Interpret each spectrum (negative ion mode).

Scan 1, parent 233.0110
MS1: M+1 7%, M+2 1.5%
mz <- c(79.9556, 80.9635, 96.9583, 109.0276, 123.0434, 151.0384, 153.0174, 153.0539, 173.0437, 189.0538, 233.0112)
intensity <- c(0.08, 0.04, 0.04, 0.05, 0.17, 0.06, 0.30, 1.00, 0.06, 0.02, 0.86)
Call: Ion C8H9O6S-, likely [M-H]- of C8H10O6S; structure open. RT 0.4 min. CE 30.
Ranked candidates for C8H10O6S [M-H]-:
- Hydroxy Tyrosol 4-Sulfate, O=S(=O)(O)Oc1ccc(CCO)cc1O: 9%
- Hydroxytyrosol 3'-sulfate, O=S(=O)(O)Oc1cc(CCO)ccc1O: 6%
- none of these: 85%
Assigned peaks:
- 233.0112: C8H9O6S- precursor
- 173.0437: C7H9O5-
- 153.0539: C8H9O3-
- 153.0174: C7H5O4-
- 151.0384: C8H7O3-
- 123.0434: C7H7O2-
- 109.0276: C6H5O2-
- 96.9583: HO4S-

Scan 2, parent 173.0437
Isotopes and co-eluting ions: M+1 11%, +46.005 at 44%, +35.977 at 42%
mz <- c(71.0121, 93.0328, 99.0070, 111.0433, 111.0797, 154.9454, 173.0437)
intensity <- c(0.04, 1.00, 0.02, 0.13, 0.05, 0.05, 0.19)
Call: Neutral formula C7H10O5 ([M-H]-); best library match shikimic acid, SMILES O=C(O)C1=CC(O)C(O)C(O)C1. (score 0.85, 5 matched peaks). RT 0.4 min. CE 30.
Assigned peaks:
- 173.0437: C7H9O5- precursor
- 111.0433: C6H7O2-
- 93.0328: C6H5O-

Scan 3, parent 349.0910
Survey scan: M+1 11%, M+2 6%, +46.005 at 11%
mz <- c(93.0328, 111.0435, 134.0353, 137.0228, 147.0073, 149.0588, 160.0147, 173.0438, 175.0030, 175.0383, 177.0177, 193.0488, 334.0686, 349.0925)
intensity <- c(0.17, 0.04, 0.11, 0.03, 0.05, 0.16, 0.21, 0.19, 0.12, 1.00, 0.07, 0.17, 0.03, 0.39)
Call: Ion C17H17O8-, likely [M-H]- of C17H18O8; structure open. RT 0.4 min. CE 30.
Assigned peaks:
- 349.0925: C17H17O8- precursor
- 193.0488: C10H9O4-
- 177.0177: C9H5O4-
- 175.0383: C10H7O3-
- 173.0438: C7H9O5-
- 149.0588: C9H9O2-
- 134.0353: C8H6O2-•
- 93.0328: C6H5O-

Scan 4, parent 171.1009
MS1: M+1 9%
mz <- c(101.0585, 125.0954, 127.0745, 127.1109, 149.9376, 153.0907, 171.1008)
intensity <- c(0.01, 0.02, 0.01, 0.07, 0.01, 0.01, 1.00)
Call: Composition C9H15O3-; not identified further. RT 0.4 min. CE 30.
Assigned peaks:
- 171.1008: C9H15O3- precursor
- 153.0907: C9H13O2-
- 127.1109: C8H15O-
- 127.0745: C7H11O2-
- 125.0954: C8H13O-

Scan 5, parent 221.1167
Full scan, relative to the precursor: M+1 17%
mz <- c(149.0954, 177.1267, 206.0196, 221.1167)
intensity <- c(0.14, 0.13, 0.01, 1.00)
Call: Ion C13H17O3-, likely [M-H]- of C13H18O3; structure open. RT 0.4 min. CE 30.
Ranked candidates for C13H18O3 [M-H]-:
- 2-Hydroxyibuprofen, CC(C(=O)O)c1ccc(CC(C)(C)O)cc1: 32%
- none of these: 68%
Assigned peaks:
- 221.1167: C13H17O3- precursor
- 177.1267: C12H17O-
- 149.0954: C10H13O-

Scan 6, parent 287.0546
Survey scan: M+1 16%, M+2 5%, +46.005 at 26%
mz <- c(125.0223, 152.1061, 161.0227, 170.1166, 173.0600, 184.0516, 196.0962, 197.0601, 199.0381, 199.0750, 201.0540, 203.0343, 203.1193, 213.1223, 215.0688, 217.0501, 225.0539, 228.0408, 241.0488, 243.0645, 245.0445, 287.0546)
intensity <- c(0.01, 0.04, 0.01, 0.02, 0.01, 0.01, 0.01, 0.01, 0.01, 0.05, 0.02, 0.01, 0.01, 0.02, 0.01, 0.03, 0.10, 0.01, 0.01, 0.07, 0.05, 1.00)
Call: Composition C15H11O6-; not identified further. RT 0.4 min. CE 30.
Assigned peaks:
- 287.0546: C15H11O6- precursor
- 245.0445: C13H9O5-
- 243.0645: C14H11O4-
- 241.0488: C14H9O4-
- 225.0539: C14H9O3-
- 217.0501: C12H9O4-
- 215.0688: C13H11O3-
- 203.0343: C11H7O4-
- 201.0540: C12H9O3-
- 199.0750: C13H11O2-
- 199.0381: C12H7O3-
- 197.0601: C13H9O2-
- 173.0600: C11H9O2-
- 161.0227: C9H5O3-

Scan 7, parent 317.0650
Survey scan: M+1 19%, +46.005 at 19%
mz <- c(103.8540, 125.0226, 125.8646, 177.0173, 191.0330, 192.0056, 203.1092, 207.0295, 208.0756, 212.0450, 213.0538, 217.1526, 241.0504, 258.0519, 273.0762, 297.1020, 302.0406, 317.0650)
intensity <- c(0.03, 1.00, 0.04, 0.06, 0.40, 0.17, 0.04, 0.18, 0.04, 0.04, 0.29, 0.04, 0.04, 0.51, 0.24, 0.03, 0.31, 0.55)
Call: Ion C16H13O7-, likely [M-H]- of C16H14O7; structure open. RT 0.5 min. CE 30.
Ranked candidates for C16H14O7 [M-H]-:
- Cc1cc(C2Oc3cc(O)cc(O)c3C(=O)C2O)cc(O)c1O: 8%
- Cc1c(O)cc(C2Oc3cc(O)cc(O)c3C(=O)C2O)cc1O: 6%
- COc1cc(C2CC(=O)c3c(O)cc(O)cc3O2)c(O)cc1O: 4%
- none of these: 82%
Assigned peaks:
- 317.0650: C16H13O7- precursor
- 302.0406: C15H10O7-•
- 273.0762: C15H13O5-
- 258.0519: C14H10O5-•
- 241.0504: C14H9O4-
- 213.0538: C13H9O3-
- 207.0295: C10H7O5-
- 191.0330: C10H7O4-
- 177.0173: C9H5O4-
- 125.0226: C6H5O3-

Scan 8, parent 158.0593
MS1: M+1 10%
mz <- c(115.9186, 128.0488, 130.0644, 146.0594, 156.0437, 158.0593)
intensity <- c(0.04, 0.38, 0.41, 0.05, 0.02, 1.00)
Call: C10H9NO, seen as [M-H]-. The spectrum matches Indole-3-acetaldehyde, O=CCc1c[nH]c2ccccc12 (MSI level 2). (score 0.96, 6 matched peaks). RT 0.5 min. CE 30.
Assigned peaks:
- 158.0593: C10H8NO- precursor
- 130.0644: C9H8N-
- 128.0488: C9H6N-

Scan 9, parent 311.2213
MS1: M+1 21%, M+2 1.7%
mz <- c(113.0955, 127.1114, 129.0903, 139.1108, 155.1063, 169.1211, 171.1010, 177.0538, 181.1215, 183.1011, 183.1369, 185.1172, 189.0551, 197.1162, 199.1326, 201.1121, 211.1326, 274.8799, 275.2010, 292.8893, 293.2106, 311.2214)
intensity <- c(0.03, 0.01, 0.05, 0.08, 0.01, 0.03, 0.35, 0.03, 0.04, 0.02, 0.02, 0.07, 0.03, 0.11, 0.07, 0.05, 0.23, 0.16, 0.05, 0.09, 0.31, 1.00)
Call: Ion C18H31O4-, likely [M-H]- of C18H32O4; structure open. RT 0.6 min. CE 30.
Ranked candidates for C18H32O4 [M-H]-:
- CCCCCC1OC1CC1OC1CCCCCCCC(=O)O: 8%
- none of these: 92%
Assigned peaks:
- 311.2214: C18H31O4- precursor
- 293.2106: C18H29O3-
- 275.2010: C18H27O2-
- 211.1326: C12H19O3-
- 201.1121: C10H17O4-
- 199.1326: C11H19O3-
- 197.1162: C11H17O3-
- 185.1172: C10H17O3-
- 183.1369: C11H19O2-
- 183.1011: C10H15O3-
- 181.1215: C11H17O2-
- 171.1010: C9H15O3-
- 169.1211: C10H17O2-
- 139.1108: C9H15O-
- 129.0903: C7H13O2-
- 113.0955: C7H13O-

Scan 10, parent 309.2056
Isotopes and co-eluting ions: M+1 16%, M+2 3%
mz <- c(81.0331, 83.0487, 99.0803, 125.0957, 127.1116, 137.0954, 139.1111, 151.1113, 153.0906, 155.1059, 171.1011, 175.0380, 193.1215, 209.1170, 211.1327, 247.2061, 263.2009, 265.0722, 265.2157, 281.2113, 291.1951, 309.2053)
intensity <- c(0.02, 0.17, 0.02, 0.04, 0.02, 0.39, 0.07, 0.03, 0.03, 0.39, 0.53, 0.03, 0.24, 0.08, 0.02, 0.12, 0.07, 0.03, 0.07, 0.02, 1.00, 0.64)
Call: Composition C18H29O4-; not identified further. RT 0.6 min. CE 30.
Assigned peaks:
- 309.2053: C18H29O4- precursor
- 291.1951: C18H27O3-
- 265.2157: C17H29O2-
- 263.2009: C17H27O2-
- 247.2061: C17H27O-
- 209.1170: C12H17O3-
- 193.1215: C12H17O2-
- 171.1011: C9H15O3-
- 155.1059: C9H15O2-
- 139.1111: C9H15O-
- 137.0954: C9H13O-
- 125.0957: C8H13O-
- 83.0487: C5H7O-

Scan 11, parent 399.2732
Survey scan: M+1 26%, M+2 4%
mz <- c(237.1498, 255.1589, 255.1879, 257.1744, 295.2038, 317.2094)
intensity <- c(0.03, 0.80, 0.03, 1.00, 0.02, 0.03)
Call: Composition C22H39O6-; not identified further. RT 0.7 min. CE 30.
Assigned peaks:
- 257.1744: C14H25O4-
- 255.1589: C14H23O4-

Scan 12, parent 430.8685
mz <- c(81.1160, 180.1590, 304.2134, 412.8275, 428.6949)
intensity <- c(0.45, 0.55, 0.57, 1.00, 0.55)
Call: No annotation. RT 0.8 min. CE 30.

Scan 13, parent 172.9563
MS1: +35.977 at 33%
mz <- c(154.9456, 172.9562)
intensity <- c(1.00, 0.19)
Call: Composition C7H3Cl2O-; not identified further. Possibly formed in the source. RT 1.1 min. CE 30.

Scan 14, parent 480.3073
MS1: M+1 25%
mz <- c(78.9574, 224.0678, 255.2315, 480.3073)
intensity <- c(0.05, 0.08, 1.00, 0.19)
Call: Composition C23H47NO7P-; not identified further. RT 1.4 min. CE 30.
Assigned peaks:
- 480.3073: C23H47NO7P- precursor
- 255.2315: C16H31O2-
- 224.0678: C7H15NO5P-
- 78.9574: O3P-

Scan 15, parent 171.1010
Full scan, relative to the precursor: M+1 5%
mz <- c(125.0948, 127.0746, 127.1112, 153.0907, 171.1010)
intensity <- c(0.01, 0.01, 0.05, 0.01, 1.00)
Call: Composition C9H15O3-; not identified further. RT 1.5 min. CE 30.
Assigned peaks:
- 171.1010: C9H15O3- precursor
- 153.0907: C9H13O2-
- 127.1112: C8H15O-
- 127.0746: C7H11O2-

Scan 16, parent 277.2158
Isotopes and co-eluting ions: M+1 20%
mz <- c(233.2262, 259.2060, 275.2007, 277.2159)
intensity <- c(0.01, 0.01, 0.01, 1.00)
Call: Composition C18H29O2-; not identified further. RT 1.5 min. CE 30.
Assigned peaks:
- 277.2159: C18H29O2- precursor
- 259.2060: C18H27O-
- 233.2262: C17H29-

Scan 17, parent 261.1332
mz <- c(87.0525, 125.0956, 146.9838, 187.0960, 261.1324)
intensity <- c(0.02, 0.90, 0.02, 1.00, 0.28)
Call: Composition C12H21O6-; not identified further. RT 1.6 min. CE 30.
Assigned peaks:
- 261.1324: C12H21O6- precursor
- 187.0960: C9H15O4-
- 125.0956: C8H13O-

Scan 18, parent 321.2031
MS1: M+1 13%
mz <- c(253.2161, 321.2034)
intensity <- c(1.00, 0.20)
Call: Composition C17H30NaO4-; not identified further. Another ion of the same compound would help confirm this. RT 1.7 min. CE 30.
Assigned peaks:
- 321.2034: C17H30NaO4- precursor
- 253.2161: C16H29O2-

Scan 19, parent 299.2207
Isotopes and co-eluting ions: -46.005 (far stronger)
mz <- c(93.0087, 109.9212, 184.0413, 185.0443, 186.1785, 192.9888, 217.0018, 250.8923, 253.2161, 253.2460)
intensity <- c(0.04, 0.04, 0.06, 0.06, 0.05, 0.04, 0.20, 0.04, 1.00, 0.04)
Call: Composition C17H31O4-; not identified further. RT 1.7 min. CE 30.
Assigned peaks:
- 253.2161: C16H29O2-

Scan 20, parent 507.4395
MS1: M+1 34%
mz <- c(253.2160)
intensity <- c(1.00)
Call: Composition C32H59O4-; not identified further. RT 1.7 min. CE 30.
Assigned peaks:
- 253.2160: C16H29O2-

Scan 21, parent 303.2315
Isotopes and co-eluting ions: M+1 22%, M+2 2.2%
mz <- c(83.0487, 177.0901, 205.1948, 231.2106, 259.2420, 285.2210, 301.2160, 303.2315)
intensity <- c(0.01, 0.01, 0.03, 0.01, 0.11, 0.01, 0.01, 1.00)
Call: [M-H]- of C20H32O2. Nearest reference: FA 20:4; the fit is partial. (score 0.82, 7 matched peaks). RT 1.8 min. CE 30.
Assigned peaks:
- 303.2315: C20H31O2- precursor
- 285.2210: C20H29O-
- 259.2420: C19H31-
- 231.2106: C17H27-
- 205.1948: C15H25-
- 177.0901: C11H13O2-
- 83.0487: C5H7O-

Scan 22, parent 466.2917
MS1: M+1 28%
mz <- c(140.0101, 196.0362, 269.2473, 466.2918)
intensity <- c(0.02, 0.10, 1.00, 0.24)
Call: [M-H]- of LPE 17:0, C22H46NO7P (rule-based lipid annotation). RT 1.8 min. CE 30.
Assigned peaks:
- 466.2918: C22H45NO7P- precursor
- 269.2473: C17H33O2-
- 196.0362: C5H11NO5P-

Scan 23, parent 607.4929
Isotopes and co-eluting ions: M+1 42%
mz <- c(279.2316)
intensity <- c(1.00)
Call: Composition C37H67O6-; not identified further. RT 1.9 min. CE 30.
Assigned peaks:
- 279.2316: C18H31O2-

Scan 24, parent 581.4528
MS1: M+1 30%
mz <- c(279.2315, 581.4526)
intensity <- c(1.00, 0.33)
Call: Composition C36H62NaO4-; not identified further. Another ion of the same compound would help confirm this. RT 2.0 min. CE 30.
Assigned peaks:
- 581.4526: C36H62NaO4- precursor
- 279.2315: C18H31O2-

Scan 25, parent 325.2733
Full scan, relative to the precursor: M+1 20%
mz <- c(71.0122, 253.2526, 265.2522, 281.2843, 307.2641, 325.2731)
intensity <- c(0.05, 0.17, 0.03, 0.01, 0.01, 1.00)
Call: Composition C20H37O3-; not identified further. RT 2.1 min. CE 30.
Assigned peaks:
- 325.2731: C20H37O3- precursor
- 307.2641: C20H35O2-
- 281.2843: C19H37O-
- 265.2522: C18H33O-
- 253.2526: C17H33O-
- 71.0122: C3H3O2-

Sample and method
Species: Homo sapiens
Instrument: Thermo Q Exactive Plus Orbitrap
Preparation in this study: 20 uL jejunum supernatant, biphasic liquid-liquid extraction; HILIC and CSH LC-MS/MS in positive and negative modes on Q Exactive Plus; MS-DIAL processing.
Sample metadata: time: time point 8; material: jejunum lumen supernatant; method: CSH, negative mode; factor: Time point 8
Data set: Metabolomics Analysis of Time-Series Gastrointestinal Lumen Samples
